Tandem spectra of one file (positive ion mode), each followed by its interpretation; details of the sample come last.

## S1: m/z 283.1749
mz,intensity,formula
87.0444,2,C4H7O2+
89.0600,100,C4H9O2+ (*CCOCCO)
107.0703,3,
130.0860,4,
133.0858,61,C6H13O3+ (*CCOCCOCCO)
151.0962,1,C6H15O4+ (*OCCOCCOCCO)
177.1119,18,C8H17O4+ (*CCOCCOCCOCCO)
195.1224,4,C8H19O5+ (*OCCOCCOCCOCCO)
239.1485,3,C10H23O6+ (C2H4O lost)
283.1744,32,C12H27O7+ precursor
Annotation: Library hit: Hexaethylene glycol; C12H26O7; [M+H]+; OCCOCCOCCOCCOCCOCCO. Compound class: Organic oxygen compounds > Organooxygen compounds. Retention 1249 s.

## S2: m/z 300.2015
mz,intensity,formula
89.0600,59,C4H9O2+ (*CCOCCO)
130.0863,1,
133.0858,42,C6H13O3+ (*CCOCCOCCO)
177.1119,16,
195.1221,3,
239.1485,3,
283.1745,100,C12H27O7+ (NH3 lost)
300.2026,2,C12H30NO7+ precursor
Annotation: [M+NH4]+ of C12H26O7: Hexaethylene glycol, OCCOCCOCCOCCOCCOCCO. Likely class: Organooxygen compounds. (p = 0.94). Retention 1247 s.
Ranked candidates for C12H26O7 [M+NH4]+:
- Hexaethylene glycol, OCCOCCOCCOCCOCCOCCO, p=94%
- not listed, p=6%

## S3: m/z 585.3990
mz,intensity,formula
57.0705,100,C4H9+
81.0337,18,C5H5O+
83.0858,10,C6H11+
85.0651,59,C5H9O+
97.1015,10,C7H13+
109.0285,47,C6H5O2+
127.0389,37,C6H7O3+
229.1068,16,C11H17O5+
237.2209,24,C16H29O+
271.1171,7,C13H19O6+
331.1743,26,C16H27O7+
373.1849,49,C18H29O8+
483.3305,57,C27H47O7+
585.4021,11,C32H57O9+ precursor
Annotation: Ion formula C32H57O9+; adduct and structure open. Likely class: Saccharolipids. (p = 0.96). Retention 1218 s.

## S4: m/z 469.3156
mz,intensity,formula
55.0184,6,C3H3O+
57.0705,6,C4H9+
69.0704,13,C5H9+
71.0496,12,C4H7O+
81.0703,6,C6H9+
83.0858,16,C6H11+
95.0857,6,C7H11+
97.1014,14,C7H13+
109.0285,12,C6H5O2+
121.1011,7,C9H13+
127.0388,22,C6H7O3+
135.1164,5,C10H15+
237.2207,38,C16H29O+
469.3147,100,C26H45O7+ precursor
Annotation: Ion formula C26H45O7+; adduct and structure open. (p = 0.95). Retention 1228 s.

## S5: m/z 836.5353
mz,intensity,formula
69.0340,4,C4H5O+
85.0651,11,C5H9O+
97.0286,13,C5H5O2+
97.1012,4,
109.0284,5,C6H5O2+
115.0390,15,C5H7O3+
127.0388,6,C6H7O3+
217.1065,24,C10H17O5+
237.2207,30,C16H29O+
331.1739,10,C16H27O7+
339.2883,3,
373.1854,5,C18H29O8+
483.3307,100,C27H47O7+
585.3989,23,C32H57O9+
Annotation: C42H78NO15+; most likely C42H74O15 as [M+NH4]+. No structure assigned. Likely class: Saccharolipids. (p = 0.96). Retention 1268 s.

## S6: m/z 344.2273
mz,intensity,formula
67.9561,4,
87.0443,1,
89.0600,56,C4H9O2+ (*CCOCCO)
107.0701,1,
130.0861,1,
133.0857,47,C6H13O3+ (*CCOCCOCCO)
177.1117,13,C8H17O4+ (*CCOCCOCCOCCO)
221.1384,2,
239.1476,2,
283.1735,2,
327.2005,100,C14H31O8+ (NH3 lost)
344.2304,10,C14H34NO8+ precursor
Annotation: [M+NH4]+ of C14H30O8: heptaethylene glycol, OCCOCCOCCOCCOCCOCCOCCO. Likely class: Organooxygen compounds. (p = 0.94). Retention 1211 s.
Ranked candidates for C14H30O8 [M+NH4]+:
- heptaethylene glycol, OCCOCCOCCOCCOCCOCCOCCO, p=94%
- not listed, p=6%

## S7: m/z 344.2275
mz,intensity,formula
87.0444,2,
89.0600,53,C4H9O2+ (*CCOCCO)
107.0702,1,
130.0860,2,
133.0858,45,C6H13O3+ (*CCOCCOCCO)
177.1117,11,C8H17O4+ (*CCOCCOCCOCCO)
221.1381,3,
239.1483,2,
283.1747,2,
327.2006,100,C14H31O8+ (NH3 lost)
344.2311,9,C14H34NO8+ precursor
Annotation: [M+NH4]+ of C14H30O8: heptaethylene glycol, OCCOCCOCCOCCOCCOCCOCCO. Likely class: Organooxygen compounds. (p = 0.95). Retention 1257 s.
Ranked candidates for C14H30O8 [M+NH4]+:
- heptaethylene glycol, OCCOCCOCCOCCOCCOCCOCCO, p=95%
- not listed, p=5%

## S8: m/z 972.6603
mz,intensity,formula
81.0701,14,C6H9+
83.0858,9,C6H11+
95.0857,17,C7H11+
97.0284,8,C5H5O2+
109.1014,17,C8H13+
121.1010,12,C9H13+
135.1165,10,C10H15+
163.0596,14,C6H11O5+
243.2105,6,C18H27+
261.2212,32,C18H29O+
335.2576,88,C21H35O3+
353.3038,100,C22H41O3+
613.5161,50,
631.5279,85,C40H71O5+
Annotation: Fragments are those of a digalactosyldiacylglycerol. Mass fits DGDG 18:3_19:1, C52H90O15, as [M+NH4]+. Double-bond positions are not determined. Retention 1209 s.

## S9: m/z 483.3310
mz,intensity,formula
55.0184,6,C3H3O+
57.0705,38,C4H9+
69.0704,13,C5H9+
81.0339,5,C5H5O+
81.0703,8,C6H9+
83.0859,19,C6H11+
85.0651,33,C5H9O+
97.1014,17,C7H13+
109.0285,14,C6H5O2+
121.1011,9,C9H13+
127.0389,18,C6H7O3+
135.1165,6,C10H15+
237.2206,39,C16H29O+
483.3305,100,C27H47O7+ precursor
Annotation: Ion formula C27H47O7+; adduct and structure open. (p = 0.95). Retention 1218 s.

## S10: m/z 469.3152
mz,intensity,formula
57.0705,6,C4H9+
69.0704,11,C5H9+
71.0496,8,C4H7O+
81.0339,4,C5H5O+
81.0703,6,C6H9+
83.0859,15,C6H11+
97.1014,12,C7H13+
109.0285,10,C6H5O2+
111.1168,4,C8H15+
121.1012,6,C9H13+
127.0388,15,C6H7O3+
135.1168,5,C10H15+
237.2207,38,C16H29O+
469.3150,100,C26H45O7+ precursor
Annotation: Ion formula C26H45O7+; adduct and structure open. (p = 0.95). Retention 1204 s.

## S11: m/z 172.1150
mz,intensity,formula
53.0028,1,
57.0705,100,C4H9+
59.9908,32,CH2NS+
116.0528,51,C5H10NS+ (C4H8 lost)
172.1148,4,C9H18NS+ precursor
Annotation: C9H18NS+; most likely C9H17NS as [M+H]+. No structure assigned. (p = 0.96). Retention 1215 s.
Ranked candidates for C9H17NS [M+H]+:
- 1-isothiocyanato-2,4,4-trimethylpentane, CC(CN=C=S)CC(C)(C)C, p=14%
- CC(C)CCCCCN=C=S (in silico), p=7%
- 1-isothiocyanatooctane, CCCCCCCCN=C=S, p=5%
- not listed, p=74%

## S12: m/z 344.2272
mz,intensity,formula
87.0443,2,
89.0600,58,C4H9O2+ (*CCOCCO)
130.0862,2,
133.0857,48,C6H13O3+ (*CCOCCOCCO)
177.1118,13,C8H17O4+ (*CCOCCOCCOCCO)
221.1380,2,
239.1470,2,
283.1749,3,
327.2006,100,C14H31O8+ (NH3 lost)
344.2318,8,
Annotation: [M+NH4]+ of C14H30O8: heptaethylene glycol, OCCOCCOCCOCCOCCOCCOCCO. Likely class: Organooxygen compounds. (p = 0.95). Retention 1222 s.
Ranked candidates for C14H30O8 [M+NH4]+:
- heptaethylene glycol, OCCOCCOCCOCCOCCOCCOCCO, p=95%
- not listed, p=5%

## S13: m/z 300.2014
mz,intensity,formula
89.0600,53,C4H9O2+ (*CCOCCO)
107.0702,2,
130.0862,1,
133.0857,42,C6H13O3+ (*CCOCCOCCO)
151.0958,1,
177.1119,15,
195.1225,3,
239.1482,3,
283.1744,100,C12H27O7+ (NH3 lost)
300.2020,1,C12H30NO7+ precursor
Annotation: [M+NH4]+ of C12H26O7: Hexaethylene glycol, OCCOCCOCCOCCOCCOCCO. Likely class: Organooxygen compounds. (p = 0.94). Retention 1225 s.
Ranked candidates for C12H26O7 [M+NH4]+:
- Hexaethylene glycol, OCCOCCOCCOCCOCCOCCO, p=94%
- not listed, p=6%

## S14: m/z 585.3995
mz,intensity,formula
57.0704,100,C4H9+
58.0737,14,
81.0338,14,C5H5O+
85.0651,30,C5H9O+
89.0599,14,
109.0287,33,C6H5O2+
127.0387,27,C6H7O3+
229.1068,14,C11H17O5+
238.2234,12,
331.1742,17,C16H27O7+
332.1768,16,
373.1872,24,
374.1895,31,
484.3322,31,
Annotation: Ion formula C32H57O9+; adduct and structure open. Likely class: Saccharolipids. (p = 0.96). Retention 1265 s.

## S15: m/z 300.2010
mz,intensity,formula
87.0441,1,
89.0600,57,C4H9O2+ (*CCOCCO)
133.0857,42,C6H13O3+ (*CCOCCOCCO)
151.0959,1,
177.1118,15,
195.1227,2,
239.1476,2,
283.1744,100,C12H27O7+ (NH3 lost)
300.2025,1,C12H30NO7+ precursor
Annotation: [M+NH4]+ of C12H26O7: Hexaethylene glycol, OCCOCCOCCOCCOCCOCCO. Likely class: Organooxygen compounds. (p = 0.94). Retention 1214 s.
Ranked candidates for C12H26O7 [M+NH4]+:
- Hexaethylene glycol, OCCOCCOCCOCCOCCOCCO, p=94%
- not listed, p=6%

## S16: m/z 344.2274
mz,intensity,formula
87.0443,1,
89.0600,53,C4H9O2+ (*CCOCCO)
130.0859,1,
133.0858,46,C6H13O3+ (*CCOCCOCCO)
177.1118,13,C8H17O4+ (*CCOCCOCCOCCO)
195.1225,1,
221.1381,2,
239.1486,3,
283.1746,2,
327.2007,100,C14H31O8+ (NH3 lost)
344.2312,8,C14H34NO8+ precursor
Annotation: [M+NH4]+ of C14H30O8: heptaethylene glycol, OCCOCCOCCOCCOCCOCCOCCO. Likely class: Organooxygen compounds. (p = 0.94). Retention 1245 s.
Ranked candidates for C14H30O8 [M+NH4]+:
- heptaethylene glycol, OCCOCCOCCOCCOCCOCCOCCO, p=94%
- not listed, p=6%

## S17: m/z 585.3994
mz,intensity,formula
57.0705,100,C4H9+
81.0339,18,C5H5O+
83.0858,7,C6H11+
85.0651,61,C5H9O+
97.1015,8,C7H13+
109.0285,43,C6H5O2+
127.0388,34,C6H7O3+
229.1067,16,C11H17O5+
237.2208,18,C16H29O+
313.1638,9,C16H25O6+
331.1743,24,C16H27O7+
373.1850,49,C18H29O8+
483.3307,35,C27H47O7+
585.3953,17,C32H57O9+ precursor
Annotation: Ion formula C32H57O9+; adduct and structure open. Likely class: Saccharolipids. (p = 0.96). Retention 1255 s.

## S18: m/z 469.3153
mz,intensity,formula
55.0183,5,C3H3O+
57.0703,5,C4H9+
69.0703,8,C5H9+
71.0495,8,C4H7O+
81.0338,4,C5H5O+
83.0859,16,C6H11+
97.1013,10,C7H13+
109.0285,9,C6H5O2+
111.1170,5,C8H15+
121.1013,7,C9H13+
127.0389,19,C6H7O3+
135.1168,5,C10H15+
237.2207,38,C16H29O+
469.3146,100,C26H45O7+ precursor
Annotation: Ion formula C26H45O7+; adduct and structure open. (p = 0.95). Retention 1215 s.

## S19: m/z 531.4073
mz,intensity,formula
57.0705,27,
69.0702,5,
71.0860,24,C5H11+
73.0289,20,C3H5O2+
83.0859,7,C6H11+
85.1016,15,C6H13+
97.1013,11,C7H13+
105.0006,100,C3H5O2S+
111.1170,8,C8H15+
123.0109,8,C3H7O3S+
273.1875,10,C15H29O2S+
291.1985,9,C15H31O3S+
345.2087,15,C18H33O4S+
531.4073,36,C30H59O5S+ precursor
Annotation: [M+H]+ of C30H58O5S; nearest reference O(CCCCCCC(O)CCCCC)C(=O)CCSCCC(=O)OCCCCCCCCCCCC, or a close isomer. Chain, branch and double-bond positions are not determined. (Carboxylic acids and derivatives). Retention 1218 s.

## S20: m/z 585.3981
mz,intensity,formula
57.0705,100,C4H9+
81.0339,16,C5H5O+
83.0858,8,C6H11+
85.0651,45,C5H9O+
97.1013,8,C7H13+
109.0286,35,C6H5O2+
127.0389,28,C6H7O3+
211.0958,7,C11H15O4+
229.1066,15,C11H17O5+
237.2208,19,C16H29O+
331.1744,20,C16H27O7+
373.1847,42,C18H29O8+
483.3308,45,C27H47O7+
585.3950,16,C32H57O9+ precursor
Annotation: Ion formula C32H57O9+; adduct and structure open. Likely class: Saccharolipids. (p = 0.96). Retention 1241 s.

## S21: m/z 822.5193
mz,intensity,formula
57.0705,17,C4H9+
69.0339,7,C4H5O+
85.0651,7,C5H9O+
97.0284,11,C5H5O2+
97.1013,6,C7H13+
109.0283,9,C6H5O2+
115.0390,17,C5H7O3+
127.0389,9,C6H7O3+
217.1066,16,C10H17O5+
237.2207,38,C16H29O+
317.1590,10,C15H25O7+
359.1684,6,
469.3148,100,C26H45O7+
571.3824,24,C31H55O9+
Annotation: C41H76NO15+; most likely C41H72O15 as [M+NH4]+. No structure assigned. (p = 0.95). Retention 1232 s.

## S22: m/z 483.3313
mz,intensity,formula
55.0185,5,C3H3O+
57.0705,29,C4H9+
69.0704,11,C5H9+
81.0704,5,C6H9+
83.0859,15,C6H11+
85.0651,25,C5H9O+
97.1014,13,C7H13+
109.0286,12,C6H5O2+
111.1170,5,C8H15+
121.1012,7,C9H13+
127.0388,15,C6H7O3+
135.1167,5,C10H15+
237.2208,35,C16H29O+
483.3306,100,C27H47O7+ precursor
Annotation: Ion formula C27H47O7+; adduct and structure open. (p = 0.95). Retention 1256 s.

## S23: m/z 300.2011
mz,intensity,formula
89.0600,55,C4H9O2+ (*CCOCCO)
107.0701,2,
130.0860,2,
133.0858,45,C6H13O3+ (*CCOCCOCCO)
177.1120,15,
195.1223,3,
221.1385,1,
239.1489,4,
283.1745,100,C12H27O7+ (NH3 lost)
300.2025,2,C12H30NO7+ precursor
Annotation: [M+NH4]+ of C12H26O7: Hexaethylene glycol, OCCOCCOCCOCCOCCOCCO. Likely class: Organooxygen compounds. (p = 0.94). Retention 1236 s.
Ranked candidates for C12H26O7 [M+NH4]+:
- Hexaethylene glycol, OCCOCCOCCOCCOCCOCCO, p=94%
- not listed, p=6%

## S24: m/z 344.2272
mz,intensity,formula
89.0600,57,C4H9O2+ (*CCOCCO)
106.0868,1,
107.0700,1,
130.0856,1,
133.0858,46,C6H13O3+ (*CCOCCOCCO)
177.1121,13,C8H17O4+ (*CCOCCOCCOCCO)
221.1381,2,
225.0743,1,
239.1485,2,
283.1747,2,
327.2007,100,C14H31O8+ (NH3 lost)
344.2302,9,C14H34NO8+ precursor
Annotation: [M+NH4]+ of C14H30O8: heptaethylene glycol, OCCOCCOCCOCCOCCOCCOCCO. Likely class: Organooxygen compounds. (p = 0.94). Retention 1235 s.
Ranked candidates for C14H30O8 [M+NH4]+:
- heptaethylene glycol, OCCOCCOCCOCCOCCOCCOCCO, p=94%
- not listed, p=6%

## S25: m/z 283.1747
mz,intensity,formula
87.0444,2,C4H7O2+
89.0600,100,C4H9O2+ (*CCOCCO)
107.0705,4,
130.0861,5,
133.0857,65,C6H13O3+ (*CCOCCOCCO)
151.0963,1,C6H15O4+ (*OCCOCCOCCO)
177.1119,19,C8H17O4+ (*CCOCCOCCOCCO)
195.1222,4,C8H19O5+ (*OCCOCCOCCOCCO)
239.1480,4,C10H23O6+ (C2H4O lost)
283.1747,37,C12H27O7+ precursor
Annotation: [M+H]+, C12H26O7, OCCOCCOCCOCCOCCOCCO, Hexaethylene glycol [level 2] Isomers are not excluded. (Organooxygen compounds). Retention 1224 s.

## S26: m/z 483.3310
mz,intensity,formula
55.0184,4,C3H3O+
57.0705,29,C4H9+
69.0704,10,C5H9+
81.0702,5,C6H9+
83.0859,10,C6H11+
85.0651,21,C5H9O+
95.0857,5,C7H11+
97.1015,12,C7H13+
109.0285,9,C6H5O2+
121.1011,6,C9H13+
127.0389,14,C6H7O3+
135.1165,4,C10H15+
237.2208,35,C16H29O+
483.3303,100,C27H47O7+ precursor
Annotation: Ion formula C27H47O7+; adduct and structure open. (p = 0.95). Retention 1241 s.

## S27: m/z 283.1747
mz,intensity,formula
87.0443,2,C4H7O2+
89.0600,100,C4H9O2+ (*CCOCCO)
91.0757,1,
107.0703,2,
130.0859,5,
133.0858,63,C6H13O3+ (*CCOCCOCCO)
151.0963,2,C6H15O4+ (*OCCOCCOCCO)
171.0236,1,
177.1117,18,C8H17O4+ (*CCOCCOCCOCCO)
195.1223,4,C8H19O5+ (*OCCOCCOCCOCCO)
239.1492,4,C10H23O6+ (C2H4O lost)
283.1745,34,C12H27O7+ precursor
Annotation: C12H26O7, seen as [M+H]+. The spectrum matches Hexaethylene glycol, C(O)COCCOCCOCCOCCOCCO (MSI level 2). Isomers are not excluded. (Organic oxygen compounds > Organooxygen compounds). Retention 1261 s.

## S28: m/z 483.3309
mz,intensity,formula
55.0184,5,C3H3O+
57.0705,32,C4H9+
69.0704,12,C5H9+
81.0702,6,C6H9+
83.0859,14,C6H11+
85.0651,19,C5H9O+
95.0857,5,C7H11+
97.1015,11,C7H13+
109.0285,9,C6H5O2+
121.1010,8,C9H13+
127.0389,14,C6H7O3+
135.1167,5,C10H15+
237.2208,38,C16H29O+
483.3303,100,C27H47O7+ precursor
Annotation: Ion formula C27H47O7+; adduct and structure open. (p = 0.95). Retention 1229 s.

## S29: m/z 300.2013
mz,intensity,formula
87.0444,1,
89.0600,55,C4H9O2+ (*CCOCCO)
96.9945,1,
107.0702,1,
130.0860,1,
133.0857,41,C6H13O3+ (*CCOCCOCCO)
151.0963,2,
177.1117,14,
195.1219,2,
239.1484,3,
283.1744,100,C12H27O7+ (NH3 lost)
300.2021,2,C12H30NO7+ precursor
Annotation: [M+NH4]+ of C12H26O7: Hexaethylene glycol, OCCOCCOCCOCCOCCOCCO. Likely class: Organooxygen compounds. (p = 0.94). Retention 1259 s.
Ranked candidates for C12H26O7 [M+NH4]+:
- Hexaethylene glycol, OCCOCCOCCOCCOCCOCCO, p=94%
- not listed, p=6%

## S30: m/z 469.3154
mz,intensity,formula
55.0185,5,C3H3O+
57.0705,4,C4H9+
69.0704,9,C5H9+
71.0496,8,C4H7O+
81.0702,5,C6H9+
83.0859,14,C6H11+
97.1014,11,C7H13+
109.0285,9,C6H5O2+
121.1011,6,C9H13+
127.0388,17,C6H7O3+
135.1165,6,C10H15+
215.0912,5,C10H15O5+
237.2208,35,C16H29O+
469.3147,100,C26H45O7+ precursor
Annotation: Ion formula C26H45O7+; adduct and structure open. (p = 0.95). Retention 1240 s.

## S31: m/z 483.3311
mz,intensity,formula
57.0705,36,C4H9+
69.0703,11,C5H9+
81.0703,12,C6H9+
83.0858,16,C6H11+
85.0651,17,C5H9O+
95.0858,12,C7H11+
97.1014,14,C7H13+
109.0284,10,C6H5O2+
109.1013,9,C8H13+
121.1012,13,C9H13+
127.0387,13,C6H7O3+
135.1168,8,C10H15+
237.2207,31,C16H29O+
483.3291,100,C27H47O7+ precursor
Annotation: Ion formula C27H47O7+; adduct and structure open. (p = 0.95). Retention 1267 s.

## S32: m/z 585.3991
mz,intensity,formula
57.0705,100,C4H9+
81.0340,20,C5H5O+
83.0858,13,C6H11+
85.0651,59,C5H9O+
97.1014,10,C7H13+
109.0285,50,C6H5O2+
127.0389,35,C6H7O3+
211.0961,9,C11H15O4+
229.1066,20,C11H17O5+
237.2209,23,C16H29O+
331.1742,23,C16H27O7+
373.1851,42,C18H29O8+
483.3313,38,C27H47O7+
585.3972,10,C32H57O9+ precursor
Annotation: Ion formula C32H57O9+; adduct and structure open. Likely class: Saccharolipids. (p = 0.96). Retention 1230 s.

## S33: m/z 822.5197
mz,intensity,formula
57.0705,19,C4H9+
69.0339,9,C4H5O+
85.0651,8,C5H9O+
97.0286,16,C5H5O2+
97.1013,7,C7H13+
109.0285,10,C6H5O2+
115.0390,27,C5H7O3+
127.0388,11,C6H7O3+
217.1068,31,C10H17O5+
237.2205,37,C16H29O+
317.1588,17,C15H25O7+
359.1675,6,
469.3151,100,C26H45O7+
571.3840,30,C31H55O9+
Annotation: C41H76NO15+; most likely C41H72O15 as [M+NH4]+. No structure assigned. (p = 0.95). Retention 1243 s.

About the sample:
Organism: Solanum
MS platform: Q Exactive Plus
Preparation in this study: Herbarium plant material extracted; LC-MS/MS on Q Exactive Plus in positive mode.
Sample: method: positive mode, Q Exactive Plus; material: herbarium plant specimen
Project: RFA Herbarium Solanum samples 2018
